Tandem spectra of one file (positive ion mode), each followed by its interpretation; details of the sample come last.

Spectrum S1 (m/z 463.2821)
strong (>30%): 183.044 [C12H7O2+] 337.273 [C21H37O3+] 338.278
medium (5-30%): 97.068 107.085 [C8H11+] 123.109 127.014 [C2H8O4P+] 154.942 155.009 [C3H8O5P+] 201.047 226.016 263.233 267.171 [C12H28O4P+] 339.275 388.980 445.267 [C23H42O6P+ (H2O lost)] 445.293 446.270
weak (<5%): 95.084 [C7H11+] 128.018 133.086 [C6H13O3+] 308.104
Call: Ion C23H44O7P+, likely [M+H]+ of C23H43O7P; structure open. Class: Glycerophospholipids. Eluted at 8.1 min.
Structure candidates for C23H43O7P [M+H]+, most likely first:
- 0.50 CCCCCC=CCC=CCCCCCCCC(=O)OCC(O)COP(=O)(O)OCC
- 0.04 CCCCCC=CCC=CCCCCCCCC(=O)OCC(O)COP(=O)(OC)OC (in silico)
- 0.03 CCCCCC=CCC=CCCCCCCCC(=O)OC(CO)COP(=O)(O)OCC (in silico)
- 0.43 something else

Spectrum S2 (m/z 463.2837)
strong (>30%): 183.041 [C5H12O5P+] 337.274 [C21H37O3+]
medium (5-30%): 105.076 127.014 155.011 185.047 201.052 [C5H14O6P+] 338.278 445.275
weak (<5%): 123.116 151.110 [C10H15O+] 245.229 339.272 394.168 396.184 398.908 441.491 446.257 446.280 449.289 459.263 460.252
Call: Ion C23H44O7P+, likely [M+H]+ of C23H43O7P; structure open. Class: Glycerophospholipids. Eluted at 8.1 min.
Structure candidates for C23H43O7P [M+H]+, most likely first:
- 0.50 CCCCCC=CCC=CCCCCCCCC(=O)OCC(O)COP(=O)(O)OCC
- 0.04 CCCCCC=CCC=CCCCCCCCC(=O)OCC(O)COP(=O)(OC)OC (in silico)
- 0.03 CCCCCC=CCC=CCCCCCCCC(=O)OC(CO)COP(=O)(O)OCC (in silico)
- 0.43 something else

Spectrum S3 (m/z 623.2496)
strong (>30%): 623.252 [precursor]
medium (5-30%): 489.198 [C28H29N2O6+] 490.203 [C32H28NO4+] 503.211 518.226 [C29H32N3O6+] 545.219 [C33H29N4O4+ (C2H6O3 lost)] 573.218 605.238 [C35H33N4O6+ (H2O lost)] 606.262 621.232
weak (<5%): 407.217 419.195 429.202 445.197 471.206 [C32H27N2O2+] 491.207 [C30H27N4O3+] 530.206 [C33H28N3O4+ (C2H7NO3 lost)] 532.216 536.244 [C34H34NO5+ (CHN3O2 lost)] 546.228 547.225 564.238
Call: Ion C35H35N4O7+, likely [M+H]+ of C35H34N4O7; structure open. Class: Tetrapyrroles and derivatives. Eluted at 8.7 min.
Structure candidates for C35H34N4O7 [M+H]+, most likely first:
- 0.05 C=CC1=C(C)C2=NC1=CC1=NC(=CC3=NC4=C(C5=NC(=C2)C(C)C5CCC(=O)O)C(O)(C(=O)OC)OC(=O)C4=C3C)C(CC)=C1C (in silico)
- 0.03 CCC1=C(C)c2cc3nc(cc4[nH]c(c5c6[nH]c(cc1n2)c(C)c6C(=O)OC5=O)C(CCC(=O)OC)C4C)C(C)=C3C=CC(=O)O
- 0.03 CCC1=C(C)c2cc3[nH]c(cc4nc(c5c6[nH]c(cc1n2)c(C)c6C(=O)C5(O)C(=O)OC)C(C=CC(=O)O)=C4C)c(C)c3C(C)O (in silico)
- 0.89 something else

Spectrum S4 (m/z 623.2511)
strong (>30%): 623.250 [precursor]
medium (5-30%): 463.206 517.220 518.233 [C34H32NO4+] 545.215 [C33H29N4O4+ (C2H6O3 lost)] 573.218 605.243 606.246 621.233
weak (<5%): 462.202 475.170 [C28H27O7+] 489.191 490.191 [C34H24N3O+] 490.225 491.205 513.189 529.228 [C31H33N2O6+ (C4H2N2O lost)] 536.247 546.224 547.214 555.218 [C31H31N4O6+ (C4H4O lost)] 562.216
Call: Ion C35H35N4O7+, likely [M+H]+ of C35H34N4O7; structure open. Class: Tetrapyrroles and derivatives. Eluted at 8.7 min.
Structure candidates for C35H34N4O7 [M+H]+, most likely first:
- 0.06 CCC1=C(C)c2cc3nc(cc4[nH]c(c5c6[nH]c(cc1n2)c(C)c6C(=O)OC5=O)C(CCC(=O)OC)C4C)C(C)=C3C=CC(=O)O
- 0.05 C=CC1=C(C)C2=NC1=CC1=NC(=CC3=NC4=C(C5=NC(=C2)C(C)C5CCC(=O)O)C(O)(C(=O)OC)OC(=O)C4=C3C)C(CC)=C1C (in silico)
- 0.04 CCC1=C(C)c2cc3[nH]c(cc4nc(c5c6[nH]c(cc1n2)c(C)c6C(=O)C5(O)C(=O)OC)C(C=CC(=O)O)=C4C)c(C)c3C(C)O (in silico)
- 0.85 something else

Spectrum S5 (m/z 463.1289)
strong (>30%): 223.064 225.042 299.059
medium (5-30%): 130.996 205.021 207.033 211.020 226.041 227.020 265.027 267.998 297.078 [C12H16F3O3S+] 300.065 301.061 337.319 355.071 356.064 371.100 414.955 427.853 429.087 [C22H16F3N2O2S+ (CH6O lost)] 445.258
Call: The ion is C23H22F3N2O3S+. Eluted at 9.3 min.

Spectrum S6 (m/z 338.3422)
strong (>30%): 338.342 [precursor]
medium (5-30%): 303.303 [C22H39+ (H2O + NH3 lost)] 321.313 [C22H41O+ (NH3 lost)]
weak (<5%): 81.070 [C6H9+] 83.085 [C6H11+] 97.098 100.072 109.098 111.116 [C8H15+] 114.091 [C6H12NO+] 125.132 [C9H17+] 139.111 [C9H15O+] 142.121 [C8H16NO+] 149.132 [C11H17+] 156.139 [C9H18NO+] 170.157 212.203 240.231 [C15H30NO+ (C7H14 lost)] 268.260 279.265 [C19H35O+ (C3H9N lost)] 304.307 322.319
Call: Ion C22H44NO+, likely [M+H]+ of C22H43NO; structure open. Eluted at 11.4 min.

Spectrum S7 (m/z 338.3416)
strong (>30%): 338.342 [precursor]
medium (5-30%): 303.308 321.314 [C22H41O+ (NH3 lost)]
weak (<5%): 83.085 [C6H11+] 86.059 [C4H8NO+] 95.084 97.100 [C7H13+] 109.100 [C8H13+] 111.081 [C7H11O+] 114.091 [C6H12NO+] 125.095 [C8H13O+] 135.114 142.122 [C8H16NO+] 170.153 [C10H20NO+] 184.169 [C11H22NO+] 191.180 198.188 212.199 [C13H26NO+] 268.265 282.279 [C18H36NO+ (C4H8 lost)] 304.310 322.313
Call: Ion C22H44NO+, likely [M+H]+ of C22H43NO; structure open. Class: Fatty Acyls. Eluted at 11.4 min.

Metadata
Organism or sample type: Citrus medica
Mass spectrometer: maXis 4G
Study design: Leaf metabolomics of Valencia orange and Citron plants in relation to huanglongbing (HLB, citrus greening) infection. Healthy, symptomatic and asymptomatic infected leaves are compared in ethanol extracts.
Run details: material: leaf; extract: ethanol; strain: Citron
Title: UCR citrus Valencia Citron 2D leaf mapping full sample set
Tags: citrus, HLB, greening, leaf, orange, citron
